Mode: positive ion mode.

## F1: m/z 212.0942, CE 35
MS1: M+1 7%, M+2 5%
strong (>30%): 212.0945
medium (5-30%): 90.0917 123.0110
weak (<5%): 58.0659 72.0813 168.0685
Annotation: Composition C7H18NO4S+; not identified further. Class: Organic sulfonic acids and derivatives. (p = 1.00). Retention 15.7 min.
Peak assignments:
  212.0945 = C7H18NO4S+ (precursor)
  168.0685 = C5H14NO3S+ loss of C2H4O
  123.0110 = C3H7O3S+ loss of C4H11NO
  90.0917 = C4H12NO+
  72.0813 = C4H10N+
  58.0659 = C3H8N+

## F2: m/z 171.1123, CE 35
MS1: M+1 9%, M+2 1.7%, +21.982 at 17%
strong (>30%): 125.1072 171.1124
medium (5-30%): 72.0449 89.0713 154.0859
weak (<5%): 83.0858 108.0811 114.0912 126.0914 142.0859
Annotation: Composition C8H15N2O2+; not identified further. (p = 0.99). Retention 15.8 min.
Possible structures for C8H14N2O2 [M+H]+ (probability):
  1,5-diazecane-2,6-dione, O=C1CCCCNC(=O)CCN1 10%
  something else 90%
Peak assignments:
  171.1124 = C8H15N2O2+ (precursor)
  154.0859 = C8H12NO2+ loss of NH3
  142.0859 = C7H12NO2+ loss of CH3N
  126.0914 = C7H12NO+ loss of CH3NO
  125.1072 = C7H13N2+ loss of CH2O2
  114.0912 = C6H12NO+ loss of C2H3NO
  108.0811 = C7H10N+ loss of CH5NO2
  89.0713 = C3H9N2O+ loss of C5H6O
  83.0858 = C6H11+ loss of C2H4N2O2
  72.0449 = C3H6NO+ loss of C5H9NO

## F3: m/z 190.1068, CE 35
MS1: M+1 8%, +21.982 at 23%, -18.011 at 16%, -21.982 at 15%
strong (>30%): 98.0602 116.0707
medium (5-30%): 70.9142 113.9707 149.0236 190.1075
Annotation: Composition C8H16NO4+; not identified further. (p = 1.00). Retention 15.8 min.
Peak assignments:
  190.1075 = C8H16NO4+ (precursor)
  116.0707 = C5H10NO2+ loss of C3H6O2
  98.0602 = C5H8NO+ loss of C3H8O3

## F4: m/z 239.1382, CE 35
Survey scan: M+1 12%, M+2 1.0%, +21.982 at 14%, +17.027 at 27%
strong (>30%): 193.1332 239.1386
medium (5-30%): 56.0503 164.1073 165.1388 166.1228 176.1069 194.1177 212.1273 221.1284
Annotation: Composition C12H19N2O3+; not identified further. Class: Carboxylic acids and derivatives. (p = 0.98). Retention 16.0 min.
Possible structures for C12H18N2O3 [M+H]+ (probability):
  O=C(O)C1C2CNCC(C2)C2CCCC(=O)N21 4%
  2-amino-6-(2-formyl-5-methylpyrrol-1-yl)hexanoic acid, Cc1ccc(C=O)n1CCCCC(N)C(=O)O (in silico) 4%
  O=C(O)C1CC2(CN1)CC1(CCCC1)NC2=O 3%
  something else 89%
Peak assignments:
  239.1386 = C12H19N2O3+ (precursor)
  221.1284 = C12H17N2O2+ loss of H2O
  212.1273 = C11H18NO3+ loss of HCN
  194.1177 = C11H16NO2+ loss of CH3NO
  193.1332 = C11H17N2O+ loss of CH2O2
  176.1069 = C11H14NO+ loss of CH5NO2
  166.1228 = C10H16NO+ loss of C2H3NO2
  165.1388 = C10H17N2+ loss of C2H2O3
  164.1073 = C10H14NO+ loss of C2H5NO2
  56.0503 = C3H6N+

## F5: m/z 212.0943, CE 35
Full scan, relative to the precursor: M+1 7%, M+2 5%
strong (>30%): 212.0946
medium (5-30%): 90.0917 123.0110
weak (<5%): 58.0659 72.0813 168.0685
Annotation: Composition C7H18NO4S+; not identified further. (p = 1.00). Retention 16.1 min.
Peak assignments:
  212.0946 = C7H18NO4S+ (precursor)
  168.0685 = C5H14NO3S+ loss of C2H4O
  123.0110 = C3H7O3S+ loss of C4H11NO
  90.0917 = C4H12NO+
  72.0813 = C4H10N+
  58.0659 = C3H8N+

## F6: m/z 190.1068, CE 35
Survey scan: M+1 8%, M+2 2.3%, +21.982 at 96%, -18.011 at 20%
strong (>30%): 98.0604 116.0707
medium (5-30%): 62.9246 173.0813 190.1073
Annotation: Composition C8H16NO4+; not identified further. (p = 0.99). Retention 16.2 min.
Peak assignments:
  190.1073 = C8H16NO4+ (precursor)
  173.0813 = C8H13O4+ loss of NH3
  116.0707 = C5H10NO2+ loss of C3H6O2
  98.0604 = C5H8NO+ loss of C3H8O3

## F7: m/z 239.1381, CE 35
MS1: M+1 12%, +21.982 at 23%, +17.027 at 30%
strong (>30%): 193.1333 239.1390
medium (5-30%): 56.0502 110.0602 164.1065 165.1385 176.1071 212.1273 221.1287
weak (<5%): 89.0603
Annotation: Composition C12H19N2O3+; not identified further. (p = 0.98). Retention 16.4 min.
Possible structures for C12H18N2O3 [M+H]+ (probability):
  O=C(O)C1C2CNCC(C2)C2CCCC(=O)N21 4%
  2-amino-6-(2-formyl-5-methylpyrrol-1-yl)hexanoic acid, Cc1ccc(C=O)n1CCCCC(N)C(=O)O (in silico) 4%
  O=C(O)C1CC2(CN1)CC1(CCCC1)NC2=O 3%
  something else 89%
Peak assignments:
  239.1390 = C12H19N2O3+ (precursor)
  221.1287 = C12H17N2O2+ loss of H2O
  212.1273 = C11H18NO3+ loss of HCN
  193.1333 = C11H17N2O+ loss of CH2O2
  176.1071 = C11H14NO+ loss of CH5NO2
  165.1385 = C10H17N2+ loss of C2H2O3
  164.1065 = C10H14NO+ loss of C2H5NO2
  110.0602 = C6H8NO+
  56.0502 = C3H6N+

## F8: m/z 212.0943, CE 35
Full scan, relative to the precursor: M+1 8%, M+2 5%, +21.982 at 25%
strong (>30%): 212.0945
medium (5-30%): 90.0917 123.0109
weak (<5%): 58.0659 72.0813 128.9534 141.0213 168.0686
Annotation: Composition C7H18NO4S+; not identified further. (p = 1.00). Retention 16.5 min.
Possible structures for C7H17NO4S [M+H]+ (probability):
  C[N+](C)(CCO)CCCS(=O)(=O)[O-] 30%
  something else 70%
Peak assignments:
  212.0945 = C7H18NO4S+ (precursor)
  168.0686 = C5H14NO3S+ loss of C2H4O
  141.0213 = C3H9O4S+ loss of C4H9N
  123.0109 = C3H7O3S+ loss of C4H11NO
  90.0917 = C4H12NO+
  72.0813 = C4H10N+
  58.0659 = C3H8N+

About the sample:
Sample origin: Mus musculus
Instrument: Thermo Q Exactive Orbitrap
Genotype: Akita diabetic dam
Material: maternal serum
Time: embryonic day 10
Health: diabetic pregnancy (hyperglycemic)
Treatment: 13C-glucose infusion of dam for 3 hours
Sample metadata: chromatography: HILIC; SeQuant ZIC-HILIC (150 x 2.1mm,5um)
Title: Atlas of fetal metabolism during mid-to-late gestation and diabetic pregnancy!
